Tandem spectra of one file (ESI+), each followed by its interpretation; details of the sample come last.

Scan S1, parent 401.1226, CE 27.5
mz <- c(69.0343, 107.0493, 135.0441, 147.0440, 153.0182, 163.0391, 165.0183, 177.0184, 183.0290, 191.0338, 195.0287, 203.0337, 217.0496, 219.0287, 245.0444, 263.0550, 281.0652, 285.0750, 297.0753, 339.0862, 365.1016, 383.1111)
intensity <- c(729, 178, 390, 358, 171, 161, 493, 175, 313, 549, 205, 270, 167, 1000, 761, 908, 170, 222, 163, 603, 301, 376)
annotation <- c("C4H5O+", "C7H7O+", "C8H7O2+", "C9H7O2+", "C7H5O4+", "C9H7O3+", "C8H5O4+", "C9H5O4+", "C8H7O5+", "C10H7O4+", "C9H7O5+", "C11H7O4+ (C10H14O4 lost)", "C12H9O4+ (C9H12O4 lost)", "C11H7O5+ (C10H14O3 lost)", "C13H9O5+ (C8H12O3 lost)", "C13H11O6+ (C8H10O2 lost)", "C13H13O7+ (C8H8O lost)", "C16H13O5+ (C5H8O3 lost)", "C17H13O5+ (C4H8O3 lost)", "C19H15O6+ (C2H6O2 lost)", "C21H17O6+ (2 H2O lost)", NA)
-> Likely formula C21H20O8 ([M+H]+, ion C21H21O8+).
Possible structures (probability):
  CC1OC(c2c(O)cc(O)c3c2OC(c2ccc(O)cc2)CC3=O)C(O)C(O)C1O as [M+H-H2O]+ (0.05)
  O=C1CC(c2ccc(O)cc2)Oc2c1c(O)cc1c2C2OC(CO)C(O)CC2O1 as [M+H]+ (0.04)
  O=C1CC(c2ccc(O)cc2)Oc2cc3c(c(O)c21)C1OC(CO)C(O)CC1O3 as [M+H]+ (0.03)
  CC1OC(c2c(O)cc3c(c2O)C(=O)CC(c2ccc(O)cc2)O3)C(O)C(O)C1O as [M+H-H2O]+ (0.03)
  none of these (0.85)

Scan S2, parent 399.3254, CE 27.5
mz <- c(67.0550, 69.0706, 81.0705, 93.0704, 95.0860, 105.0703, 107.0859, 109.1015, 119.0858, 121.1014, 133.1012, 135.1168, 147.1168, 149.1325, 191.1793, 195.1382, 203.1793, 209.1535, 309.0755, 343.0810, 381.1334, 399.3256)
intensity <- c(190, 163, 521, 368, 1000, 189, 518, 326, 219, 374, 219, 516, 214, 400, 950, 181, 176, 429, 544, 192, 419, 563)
annotation <- c("C5H7+", "C5H9+", "C6H9+", "C7H9+", "C7H11+", "C8H9+", "C8H11+", "C8H13+", "C9H11+", "C9H13+", "C10H13+", "C10H15+", "C11H15+", "C11H17+", "C14H23+", "C12H19O2+", "C15H23+ (C12H20O2 lost)", "C13H21O2+ (C14H22 lost)", NA, NA, NA, "C27H43O2+ (precursor)")
-> The ion is C27H43O2+. Class: Steroids and steroid derivatives.
Possible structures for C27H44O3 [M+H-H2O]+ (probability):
  3-Epicabraleahydroxylactone, CC1(C2CCC3(C)C2CCC2C4(C)CCC(O)C(C)(C)C4CCC23C)CCC(=O)O1 (0.19)
  none of these (0.81)

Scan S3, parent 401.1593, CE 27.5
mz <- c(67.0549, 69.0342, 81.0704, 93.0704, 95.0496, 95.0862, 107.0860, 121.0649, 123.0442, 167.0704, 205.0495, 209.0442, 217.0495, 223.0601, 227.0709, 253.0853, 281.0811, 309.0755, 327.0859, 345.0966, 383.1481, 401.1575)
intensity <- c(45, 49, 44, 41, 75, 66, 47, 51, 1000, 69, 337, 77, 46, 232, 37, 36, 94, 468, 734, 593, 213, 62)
annotation <- c("C5H7+", "C4H5O+", "C6H9+", "C7H9+", "C6H7O+", "C7H11+", "C8H11+", "C8H9O+", "C7H7O2+", "C9H11O3+", "C11H9O4+ (C11H16O3 lost)", "C10H9O5+ (C12H16O2 lost)", "C12H9O4+ (C10H16O3 lost)", "C11H11O5+ (C11H14O2 lost)", NA, NA, "C17H13O4+ (C5H12O3 lost)", NA, "C18H15O6+ (C4H10O lost)", "C18H17O7+ (C4H8 lost)", "C22H23O6+ (H2O lost)", "C22H25O7+ (precursor)")
-> Likely formula C22H24O7 ([M+H]+, ion C22H25O7+).

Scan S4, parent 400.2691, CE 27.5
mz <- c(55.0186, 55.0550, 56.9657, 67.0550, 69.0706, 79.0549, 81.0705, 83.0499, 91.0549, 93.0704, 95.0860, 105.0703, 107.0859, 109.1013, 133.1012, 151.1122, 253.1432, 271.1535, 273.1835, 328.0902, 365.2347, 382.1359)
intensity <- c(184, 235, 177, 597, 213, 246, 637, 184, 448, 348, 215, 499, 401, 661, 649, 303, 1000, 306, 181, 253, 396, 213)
annotation <- c("C3H3O+", "C4H7+", NA, "C5H7+", "C5H9+", "C6H7+", "C6H9+", "C5H7O+", "C7H7+", "C7H9+", "C7H11+", "C8H9+", "C8H11+", "C8H13+", "C10H13+", "C10H15O+", "C14H21O4+ (C7H17NO2 lost)", "C14H23O5+ (C7H15NO lost)", NA, NA, NA, NA)
-> Likely formula C21H34O6 ([M+NH4]+, ion C21H38NO6+).

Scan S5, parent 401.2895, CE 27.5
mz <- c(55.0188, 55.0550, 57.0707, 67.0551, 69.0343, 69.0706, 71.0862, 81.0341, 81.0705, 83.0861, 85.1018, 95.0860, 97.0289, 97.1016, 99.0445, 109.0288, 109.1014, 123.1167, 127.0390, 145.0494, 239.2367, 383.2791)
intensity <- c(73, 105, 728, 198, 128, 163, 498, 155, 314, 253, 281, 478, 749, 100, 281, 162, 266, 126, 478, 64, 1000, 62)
annotation <- c("C3H3O+", "C4H7+", "C4H9+", "C5H7+", "C4H5O+", "C5H9+", "C5H11+", "C5H5O+", "C6H9+", "C6H11+", "C6H13+", "C7H11+", "C5H5O2+", "C7H13+", "C5H7O2+", "C6H5O2+", "C8H13+", "C9H15+", "C6H7O3+", "C6H9O4+", "C16H31O+ (C6H10O5 lost)", "C22H39O5+ (H2O lost)")
-> The ion is C22H41O6+.

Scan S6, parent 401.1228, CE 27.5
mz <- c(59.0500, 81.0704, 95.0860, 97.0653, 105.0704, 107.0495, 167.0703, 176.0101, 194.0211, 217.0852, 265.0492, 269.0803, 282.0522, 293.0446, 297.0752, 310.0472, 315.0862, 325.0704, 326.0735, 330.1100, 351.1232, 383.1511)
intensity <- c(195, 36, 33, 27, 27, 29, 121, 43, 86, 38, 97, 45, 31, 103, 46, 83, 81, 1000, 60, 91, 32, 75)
annotation <- c("C3H7O+", NA, NA, NA, NA, NA, "C9H11O3+", NA, NA, NA, "C16H9O4+ (C5H12O4 lost)", "C16H13O4+ (C5H8O4 lost)", NA, NA, "C17H13O5+ (C4H8O3 lost)", NA, "C17H15O6+ (C4H6O2 lost)", "C18H13O6+ (C3H8O2 lost)", NA, NA, NA, NA)
-> Likely formula C21H20O8 ([M+H]+, ion C21H21O8+).

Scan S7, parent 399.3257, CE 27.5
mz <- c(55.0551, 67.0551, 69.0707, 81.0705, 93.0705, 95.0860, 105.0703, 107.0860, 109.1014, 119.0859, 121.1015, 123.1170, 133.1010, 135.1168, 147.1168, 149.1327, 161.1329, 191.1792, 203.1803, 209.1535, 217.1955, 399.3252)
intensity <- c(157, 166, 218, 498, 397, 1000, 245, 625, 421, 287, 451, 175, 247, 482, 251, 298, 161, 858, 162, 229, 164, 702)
annotation <- c("C4H7+", "C5H7+", "C5H9+", "C6H9+", "C7H9+", "C7H11+", "C8H9+", "C8H11+", "C8H13+", "C9H11+", "C9H13+", "C9H15+", "C10H13+", "C10H15+", "C11H15+", "C11H17+", "C12H17+", "C14H23+", "C15H23+ (C12H20O2 lost)", "C13H21O2+ (C14H22 lost)", "C16H25+ (C11H18O2 lost)", "C27H43O2+ (precursor)")
-> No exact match. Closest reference: Obeticholic acid, CCC1C(O)C2C3CCC(C(C)CCC(=O)O)C3(C)CCC2C2(C)CCC(O)CC12 ([M+H-2H2O]+ 385.3101), shifted by +14.0157 (+CH2). (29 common, 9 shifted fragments) That gives C27H43O2+. Most simply one more CH2 (methylated form or homolog), position undetermined. The formula is firmer than the structure.

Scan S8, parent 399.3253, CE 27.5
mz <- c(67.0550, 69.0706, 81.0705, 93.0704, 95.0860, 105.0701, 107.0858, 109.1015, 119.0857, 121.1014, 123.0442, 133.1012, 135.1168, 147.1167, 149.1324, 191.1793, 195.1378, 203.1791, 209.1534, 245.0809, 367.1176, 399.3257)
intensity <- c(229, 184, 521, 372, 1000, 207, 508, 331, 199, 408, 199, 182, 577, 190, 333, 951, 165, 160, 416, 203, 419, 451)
annotation <- c("C5H7+", "C5H9+", "C6H9+", "C7H9+", "C7H11+", "C8H9+", "C8H11+", "C8H13+", "C9H11+", "C9H13+", "C7H7O2+", "C10H13+", "C10H15+", "C11H15+", "C11H17+", "C14H23+", "C12H19O2+", "C15H23+ (C12H20O2 lost)", "C13H21O2+ (C14H22 lost)", NA, NA, "C27H43O2+ (precursor)")
-> The ion is C27H43O2+. Class: Steroids and steroid derivatives.
Possible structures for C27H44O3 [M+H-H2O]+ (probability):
  3-Epicabraleahydroxylactone, CC1(C2CCC3(C)C2CCC2C4(C)CCC(O)C(C)(C)C4CCC23C)CCC(=O)O1 (0.19)
  none of these (0.81)

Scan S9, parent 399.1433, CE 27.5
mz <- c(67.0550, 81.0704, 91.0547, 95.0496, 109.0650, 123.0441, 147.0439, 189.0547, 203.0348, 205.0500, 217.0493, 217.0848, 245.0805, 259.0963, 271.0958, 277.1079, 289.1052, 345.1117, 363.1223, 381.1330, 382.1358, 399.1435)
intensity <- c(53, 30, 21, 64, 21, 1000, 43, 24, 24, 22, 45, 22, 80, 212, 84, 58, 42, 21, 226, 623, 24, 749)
annotation <- c("C5H7+", NA, NA, "C6H7O+", NA, "C7H7O2+", "C9H7O2+", NA, NA, NA, "C12H9O4+ (C10H14O3 lost)", NA, "C14H13O4+ (C8H10O3 lost)", "C15H15O4+ (C7H8O3 lost)", "C16H15O4+ (C6H8O3 lost)", "C15H17O5+ (C7H6O2 lost)", NA, NA, "C22H19O5+ (2 H2O lost)", "C22H21O6+ (H2O lost)", NA, "C22H23O7+ (precursor)")
-> The ion is C22H23O7+.

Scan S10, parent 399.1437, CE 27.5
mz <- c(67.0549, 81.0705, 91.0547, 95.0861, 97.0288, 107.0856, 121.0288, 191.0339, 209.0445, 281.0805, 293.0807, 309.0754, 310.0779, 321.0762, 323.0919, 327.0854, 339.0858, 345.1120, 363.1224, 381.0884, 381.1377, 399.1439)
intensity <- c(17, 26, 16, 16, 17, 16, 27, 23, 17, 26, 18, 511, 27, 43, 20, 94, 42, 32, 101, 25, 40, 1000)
annotation <- c(NA, "C6H9+", NA, NA, NA, NA, "C7H5O2+", "C10H7O4+", NA, "C17H13O4+ (C5H10O3 lost)", NA, "C18H13O5+ (C4H10O2 lost)", NA, "C19H13O5+ (C3H10O2 lost)", NA, "C18H15O6+ (C4H8O lost)", "C19H15O6+ (C3H8O lost)", "C22H17O4+ (3 H2O lost)", "C22H19O5+ (2 H2O lost)", NA, NA, "C22H23O7+ (precursor)")
-> Likely formula C22H22O7 ([M+H]+, ion C22H23O7+).

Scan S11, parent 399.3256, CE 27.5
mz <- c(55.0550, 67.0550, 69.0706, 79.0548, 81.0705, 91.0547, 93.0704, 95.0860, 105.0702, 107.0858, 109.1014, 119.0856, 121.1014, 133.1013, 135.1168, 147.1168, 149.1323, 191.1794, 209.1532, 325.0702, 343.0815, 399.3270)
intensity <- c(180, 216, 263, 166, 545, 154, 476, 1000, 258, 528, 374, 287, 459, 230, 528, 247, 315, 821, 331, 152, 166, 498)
annotation <- c("C4H7+", "C5H7+", "C5H9+", "C6H7+", "C6H9+", "C7H7+", "C7H9+", "C7H11+", "C8H9+", "C8H11+", "C8H13+", "C9H11+", "C9H13+", "C10H13+", "C10H15+", "C11H15+", "C11H17+", "C14H23+", "C13H21O2+ (C14H22 lost)", NA, NA, "C27H43O2+ (precursor)")
-> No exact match. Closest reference: Obeticholic acid, CCC1C(O)C2C3CCC(C(C)CCC(=O)O)C3(C)CCC2C2(C)CCC(O)CC12 ([M+H-2H2O]+ 385.3101), shifted by +14.0157 (+CH2). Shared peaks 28, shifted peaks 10. That gives C27H43O2+. Reads as one more CH2 (methylated form or homolog). The link is tentative.

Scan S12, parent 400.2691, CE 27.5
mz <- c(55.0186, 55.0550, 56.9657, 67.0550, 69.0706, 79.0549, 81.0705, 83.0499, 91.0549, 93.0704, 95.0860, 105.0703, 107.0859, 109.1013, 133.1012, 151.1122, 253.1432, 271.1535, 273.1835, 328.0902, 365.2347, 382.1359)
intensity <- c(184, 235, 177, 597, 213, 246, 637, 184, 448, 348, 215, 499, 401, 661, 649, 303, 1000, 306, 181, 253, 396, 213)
annotation <- c("C3H3O+", "C4H7+", NA, "C5H7+", "C5H9+", "C6H7+", "C6H9+", "C5H7O+", "C7H7+", "C7H9+", "C7H11+", "C8H9+", "C8H11+", "C8H13+", "C10H13+", "C10H15O+", "C14H21O4+ (C7H17NO2 lost)", "C14H23O5+ (C7H15NO lost)", NA, NA, NA, NA)
-> Likely formula C21H34O6 ([M+NH4]+, ion C21H38NO6+).

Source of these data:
Species named by the depositors: Ormosia hosiei
Instrument: Q Exactive
Project: Reference metabolome of Ormosia hosiei, several tissues, redundant spectra removed
